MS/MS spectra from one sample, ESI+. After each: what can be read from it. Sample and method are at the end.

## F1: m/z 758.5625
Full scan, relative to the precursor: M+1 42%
104.1058 2.8
124.9974 17.2
184.0705 100.0 [C9H12O4+•]
Which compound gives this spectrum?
Ion formula C42H81NO8P+; adduct and structure open. Class: Glycerophospholipids. Confidence 1.00. tR 11.8 min. CE 58.

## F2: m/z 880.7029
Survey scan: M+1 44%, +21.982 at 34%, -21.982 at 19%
104.1045 4.1
124.9983 23.0 [C2H6O4P+]
166.0596 5.2
184.0706 100.0 [C9H12O4+•]
185.0746 7.2
Annotation?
Ion formula C52H99NO7P+; adduct and structure open. Class: Glycerophospholipids. Confidence 1.00. tR 12.8 min. CE 68.

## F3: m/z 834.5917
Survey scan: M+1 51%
124.9982 14.5 [C2H6O4P+]
146.9782 2.4
166.0594 2.7
184.0707 100.0 [C5H15NO4P+]
185.0742 3.5
Best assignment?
[M+H]+ of PC 40:6, C48H84NO8P. Confidence 0.97. tR 11.2 min. CE 64.3.

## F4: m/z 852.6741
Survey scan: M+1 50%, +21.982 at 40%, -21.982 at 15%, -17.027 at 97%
104.1056 5.6 [C5H14NO+]
121.0981 2.9
124.9979 24.3 [C2H6O4P+]
166.0603 5.6
184.0706 100.0 [C9H12O4+•]
185.0735 7.0
Best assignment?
Level 3: PC O-42:4 | C50H94NO7P | [M+H]+. tR 12.0 min. CE 66.

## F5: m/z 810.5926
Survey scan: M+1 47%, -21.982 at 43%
105.0676 2.1
124.9975 22.4
146.9778 9.6
166.0566 3.4
184.0706 100.0 [C9H12O4+•]
185.0712 6.6
What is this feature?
Ion formula C46H85NO8P+; adduct and structure open. Class: Glycerophospholipids. Confidence 0.99. tR 12.6 min. CE 62.

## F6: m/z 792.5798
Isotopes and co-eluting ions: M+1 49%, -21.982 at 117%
104.1042 3.6
124.9977 29.2
126.0017 3.0
127.0011 4.2
166.0597 3.3
184.0706 100.0 [C9H12O4+•]
185.0727 16.7
186.0748 10.1
Annotation?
Ion formula C46H83NO7P+; adduct and structure open. Class: Glycerophospholipids. Confidence 1.00. tR 11.5 min. CE 61.

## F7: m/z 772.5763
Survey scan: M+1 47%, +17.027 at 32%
104.1052 4.9 [C5H14NO+]
124.9978 24.6 [C2H6O4P+]
166.0593 2.0
184.0703 100.0
185.0726 7.8
Identity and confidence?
The ion is best explained as C43H83NO8P+. tR 11.3 min. CE 59.

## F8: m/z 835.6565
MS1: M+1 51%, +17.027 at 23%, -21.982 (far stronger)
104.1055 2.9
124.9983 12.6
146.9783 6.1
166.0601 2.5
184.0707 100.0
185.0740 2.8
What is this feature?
Ion formula C47H93N2NaO6P+; adduct and structure open. Class: Sphingolipids. This ion alone may not settle the call. Confidence 0.95. tR 12.9 min. CE 64.

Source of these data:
Organism: Homo sapiens
Acquired on: Agilent 6550 QTOF
Method: RPLC positive mode
Material: follicular fluid
Run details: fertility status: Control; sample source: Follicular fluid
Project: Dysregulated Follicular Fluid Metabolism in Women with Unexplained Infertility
